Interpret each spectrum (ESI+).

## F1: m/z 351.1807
119.0856 44 C9H11+
145.1012 39 C11H13+
159.1165 51 C12H15+
269.1535 60 C18H21O2+ loss of CH6O4
287.1635 84 C18H23O3+ loss of CH2O2 + H2O
315.1585 76 C19H23O4+ loss of 2 H2O
315.1949 45
333.1694 94 C19H25O5+ loss of H2O
333.2061 75
351.1795 100 C19H27O6+ (precursor)
Assignment: Composition C19H27O6+; not identified further. Retention time: 6.6 min.

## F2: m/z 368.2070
287.1636 48 C18H23O3+ loss of CH7NO3
287.1998 29
305.1378 31 C17H21O5+ loss of C2H9NO
305.1745 46 C18H25O4+ loss of CH5NO2
315.1585 52 C19H23O4+ loss of 2 H2O + NH3
315.1958 34
333.1692 100 C19H25O5+ loss of H2O + NH3
333.2062 42
351.1433 41
351.1804 76 C19H27O6+ loss of NH3
Assignment: Ion C19H30NO6+, likely [M+NH4]+ of C19H26O6; structure open. Retention time: 6.6 min.

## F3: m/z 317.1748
121.0648 83 C8H9O+
147.0805 76 C10H11O+
173.0963 37 C12H13O+
229.1584 34 C16H21O+ loss of C3H4O3
239.1434 24 C17H19O+ loss of C2H6O3
271.1694 31 C18H23O2+ loss of CH2O2
281.1533 26 C19H21O2+ loss of 2 H2O
299.1280 22
299.1639 56 C19H23O3+ loss of H2O
317.1745 100 C19H25O4+ (precursor)
Assignment: Composition C19H25O4+; not identified further. Retention time: 6.6 min.

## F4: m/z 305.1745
159.1172 20 C12H15+
173.1324 40 C13H17+
187.1120 20 C13H15O+
229.1232 21 C15H17O2+ loss of C3H8O2
241.1588 29 C17H21O+ loss of CH2O2 + H2O
245.1528 31 C16H21O2+ loss of C2H4O2
259.1699 36 C17H23O2+ loss of CH2O2
269.1526 25
287.1642 67 C18H23O3+ loss of H2O
305.1744 100 C18H25O4+ (precursor)
Assignment: Composition C18H25O4+; not identified further. Retention time: 6.6 min.

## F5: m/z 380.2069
271.1689 25 C18H23O2+
281.1521 22
299.1642 45 C19H23O3+ loss of CH7NO3
317.1750 35 C19H25O4+ loss of CH5NO2
327.1585 46 C20H23O4+ loss of 2 H2O + NH3
345.1703 98 C20H25O5+ loss of H2O + NH3
362.2370 24
363.1427 29
363.1805 100 C20H27O6+ loss of NH3
380.2122 28
Assignment: Ion C20H30NO6+, likely [M+NH4]+ of C20H26O6; structure open. Retention time: 6.6 min.

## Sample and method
Source given for the study: environmental samples
Instrument: Q Exactive
Extract: solid phase extraction (PPL), methanol
Material: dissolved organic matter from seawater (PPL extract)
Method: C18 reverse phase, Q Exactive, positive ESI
Study: Lab ETNP 2017 and 2018
Accession: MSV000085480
